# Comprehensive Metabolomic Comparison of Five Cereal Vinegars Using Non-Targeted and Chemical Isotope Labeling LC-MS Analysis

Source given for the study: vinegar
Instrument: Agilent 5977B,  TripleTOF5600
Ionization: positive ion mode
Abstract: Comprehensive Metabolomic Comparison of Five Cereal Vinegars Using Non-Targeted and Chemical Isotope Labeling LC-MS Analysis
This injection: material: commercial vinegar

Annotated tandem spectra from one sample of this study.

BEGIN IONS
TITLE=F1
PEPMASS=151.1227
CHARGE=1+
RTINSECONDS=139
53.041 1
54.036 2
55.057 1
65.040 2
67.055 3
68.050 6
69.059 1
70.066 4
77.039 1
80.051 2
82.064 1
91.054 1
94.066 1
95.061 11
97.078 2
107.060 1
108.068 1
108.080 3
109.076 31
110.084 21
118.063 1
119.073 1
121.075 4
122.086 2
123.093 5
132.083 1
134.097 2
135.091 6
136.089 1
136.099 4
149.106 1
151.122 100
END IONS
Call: Ion formula C9H15N2+; adduct and structure open. (p = 0.99).
Peaks: 65.040 C5H5+; 67.055 C5H7+; 68.050 C4H6N+; 70.066 C4H8N+; 95.061 C5H7N2+; 109.076 C6H9N2+; 123.093 C7H11N2+; 134.097 C9H12N+; 136.099 C8H12N2+•; 151.122 C9H15N2+ precursor

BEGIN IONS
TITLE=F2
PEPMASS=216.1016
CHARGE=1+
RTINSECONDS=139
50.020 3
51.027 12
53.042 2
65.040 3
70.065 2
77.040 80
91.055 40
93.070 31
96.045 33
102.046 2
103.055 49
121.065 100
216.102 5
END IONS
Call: Ion formula C13H14NO2+; adduct and structure open. (p = 1.00).
Peaks: 91.055 C7H7+; 93.070 C7H9+; 96.045 C5H6NO+; 103.055 C8H7+; 121.065 C8H9O+; 216.102 C13H14NO2+ precursor

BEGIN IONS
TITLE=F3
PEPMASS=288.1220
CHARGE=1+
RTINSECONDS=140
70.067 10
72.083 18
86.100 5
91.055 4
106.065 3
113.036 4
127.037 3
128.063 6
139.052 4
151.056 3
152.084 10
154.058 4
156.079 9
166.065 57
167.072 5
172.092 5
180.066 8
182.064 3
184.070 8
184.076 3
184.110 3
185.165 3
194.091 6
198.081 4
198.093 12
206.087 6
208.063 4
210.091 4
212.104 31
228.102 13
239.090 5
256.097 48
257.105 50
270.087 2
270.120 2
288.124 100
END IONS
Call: C16H18NO4+; most likely C16H17NO4 as [M+H]+. No structure assigned. (p = 0.81).
Peaks: 91.055 C7H7+; 106.065 C7H8N+; 152.084 C9H12O2+•; 166.065 C12H8N+; 180.066 C9H10NO3+; 184.076 C12H10NO+; 210.091 C14H12NO+; 228.102 C14H14NO2+; 256.097 C15H14NO3+; 257.105 C15H15NO3+•; 288.124 C16H18NO4+ precursor

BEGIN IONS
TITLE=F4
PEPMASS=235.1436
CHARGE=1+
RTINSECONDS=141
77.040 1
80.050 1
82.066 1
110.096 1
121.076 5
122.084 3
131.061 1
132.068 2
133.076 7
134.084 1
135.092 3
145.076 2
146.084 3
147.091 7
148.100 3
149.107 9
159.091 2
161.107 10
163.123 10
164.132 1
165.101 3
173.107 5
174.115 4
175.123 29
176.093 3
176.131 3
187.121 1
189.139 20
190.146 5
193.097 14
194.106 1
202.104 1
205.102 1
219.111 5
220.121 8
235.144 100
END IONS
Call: C13H19N2O2+; most likely C13H18N2O2 as [M+H]+. No structure assigned. (p = 0.90).
Peaks: 110.096 C7H12N+; 121.076 C7H9N2+; 122.084 C7H10N2+•; 131.061 C8H7N2+; 133.076 C8H9N2+; 135.092 C8H11N2+; 145.076 C9H9N2+; 149.107 C9H13N2+; 159.091 C10H11N2+; 161.107 C10H13N2+; 163.123 C10H15N2+; 173.107 C11H13N2+; 174.115 C11H14N2+•; 175.123 C11H15N2+; 189.139 C12H17N2+; 190.146 C12H18N2+•; 193.097 C10H13N2O2+; 220.121 C12H16N2O2+•; 235.144 C13H19N2O2+ precursor

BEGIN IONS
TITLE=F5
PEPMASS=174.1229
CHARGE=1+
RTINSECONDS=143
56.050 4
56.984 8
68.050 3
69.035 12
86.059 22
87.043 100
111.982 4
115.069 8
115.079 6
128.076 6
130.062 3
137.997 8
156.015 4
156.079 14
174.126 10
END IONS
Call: C7H16N3O2+; most likely C7H15N3O2 as [M+H]+. No structure assigned. Likely class: Carboxylic acids and derivatives. (p = 0.94).
Peaks: 69.035 C4H5O+; 86.059 C4H8NO+; 174.126 C7H16N3O2+ precursor

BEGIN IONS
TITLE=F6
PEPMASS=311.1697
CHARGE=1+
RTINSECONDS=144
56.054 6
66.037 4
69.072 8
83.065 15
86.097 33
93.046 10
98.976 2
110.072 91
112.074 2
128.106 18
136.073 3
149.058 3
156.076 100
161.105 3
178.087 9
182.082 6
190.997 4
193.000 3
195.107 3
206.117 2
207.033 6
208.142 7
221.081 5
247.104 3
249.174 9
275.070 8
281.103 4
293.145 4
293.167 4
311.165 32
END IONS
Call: C14H23N4O4+; most likely C14H22N4O4 as [M+H]+. No structure assigned. Likely class: Carboxylic acids and derivatives. (p = 0.96).
Peaks: 86.097 C5H12N+; 110.072 C5H8N3+; 156.076 C6H10N3O2+; 178.087 C10H12NO2+; 182.082 C9H12NO3+; 221.081 C12H13O4+

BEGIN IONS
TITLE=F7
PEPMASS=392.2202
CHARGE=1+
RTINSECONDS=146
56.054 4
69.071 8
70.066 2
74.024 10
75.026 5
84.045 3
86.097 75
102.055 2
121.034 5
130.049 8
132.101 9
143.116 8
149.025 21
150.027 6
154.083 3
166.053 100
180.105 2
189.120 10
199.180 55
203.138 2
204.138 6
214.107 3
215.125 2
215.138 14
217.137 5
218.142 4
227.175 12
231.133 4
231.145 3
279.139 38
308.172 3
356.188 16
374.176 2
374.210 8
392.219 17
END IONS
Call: C17H34N3O5S+; most likely C17H33N3O5S as [M+H]+. No structure assigned. Likely class: Polypeptides. (p = 0.97).
Peaks: 69.071 C5H9+; 74.024 C2H4NO2+; 86.097 C5H12N+; 132.101 C6H14NO2+; 199.180 C11H23N2O+; 204.138 C13H18NO+; 217.137 C10H21N2OS+; 227.175 C12H23N2O2+; 279.139 C11H23N2O4S+; 374.210 C17H32N3O4S+; 392.219 C17H34N3O5S+ precursor

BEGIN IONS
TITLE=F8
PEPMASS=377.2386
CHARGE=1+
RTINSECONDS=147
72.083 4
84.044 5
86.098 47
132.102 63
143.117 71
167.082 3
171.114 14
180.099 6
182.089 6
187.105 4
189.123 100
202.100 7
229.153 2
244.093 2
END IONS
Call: Ion formula C16H33N4O6+; adduct and structure open. Likely class: Carboxylic acids and derivatives. (p = 0.98).
Peaks: 84.044 C4H6NO+; 132.102 C6H14NO2+; 171.114 C8H15N2O2+; 180.099 C5H14N3O4+; 189.123 C8H17N2O3+

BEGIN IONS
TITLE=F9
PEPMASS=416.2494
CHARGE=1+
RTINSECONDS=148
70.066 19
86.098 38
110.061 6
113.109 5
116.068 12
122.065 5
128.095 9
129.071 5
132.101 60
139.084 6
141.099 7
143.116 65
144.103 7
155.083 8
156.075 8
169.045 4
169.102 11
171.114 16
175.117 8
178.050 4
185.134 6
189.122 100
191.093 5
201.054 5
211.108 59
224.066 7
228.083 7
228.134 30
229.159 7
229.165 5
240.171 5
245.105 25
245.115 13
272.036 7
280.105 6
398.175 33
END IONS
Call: C18H34N5O6+; most likely C18H33N5O6 as [M+H]+. No structure assigned. Likely class: Polypeptides. (p = 0.95).
Peaks: 70.066 C4H8N+; 110.061 C6H8NO+; 144.103 C7H14NO2+; 169.102 C13H13+; 171.114 C8H15N2O2+; 178.050 C9H8NO3+; 201.054 C12H9O3+; 211.108 C10H15N2O3+; 224.066 C9H10N3O4+; 228.134 C10H18N3O3+; 240.171 C12H22N3O2+; 245.115 C10H17N2O5+

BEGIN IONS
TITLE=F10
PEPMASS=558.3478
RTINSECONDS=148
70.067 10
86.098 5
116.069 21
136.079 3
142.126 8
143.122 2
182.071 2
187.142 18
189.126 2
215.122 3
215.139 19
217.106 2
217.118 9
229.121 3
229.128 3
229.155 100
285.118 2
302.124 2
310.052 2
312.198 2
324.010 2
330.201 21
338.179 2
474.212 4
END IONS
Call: Unknown.

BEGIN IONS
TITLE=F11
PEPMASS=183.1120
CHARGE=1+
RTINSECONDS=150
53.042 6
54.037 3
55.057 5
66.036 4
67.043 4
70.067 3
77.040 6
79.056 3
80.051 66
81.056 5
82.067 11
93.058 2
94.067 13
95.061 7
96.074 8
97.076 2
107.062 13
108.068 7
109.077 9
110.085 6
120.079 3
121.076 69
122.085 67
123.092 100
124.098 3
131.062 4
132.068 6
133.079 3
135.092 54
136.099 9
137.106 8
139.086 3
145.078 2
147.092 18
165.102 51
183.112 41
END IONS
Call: Ion formula C9H15N2O2+; adduct and structure open. Likely class: Diazines. (p = 0.99).
Peaks: 95.061 C5H7N2+; 109.077 C6H9N2+; 121.076 C7H9N2+; 122.085 C7H10N2+•; 123.092 C7H11N2+; 135.092 C8H11N2+; 147.092 C9H11N2+; 165.102 C9H13N2O+; 183.112 C9H15N2O2+ precursor

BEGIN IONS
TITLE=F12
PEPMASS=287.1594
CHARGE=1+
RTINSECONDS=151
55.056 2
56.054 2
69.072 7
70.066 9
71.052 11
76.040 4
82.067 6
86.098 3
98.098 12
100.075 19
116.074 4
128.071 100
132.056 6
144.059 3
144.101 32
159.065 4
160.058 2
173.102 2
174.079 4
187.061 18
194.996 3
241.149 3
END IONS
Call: C13H23N2O5+; most likely C13H22N2O5 as [M+H]+. No structure assigned. Likely class: Carboxylic acids and derivatives. (p = 0.94).
Peaks: 70.066 C4H8N+; 100.075 C5H10NO+; 128.071 C6H10NO2+; 144.101 C7H14NO2+; 159.065 C7H11O4+; 187.061 C8H11O5+
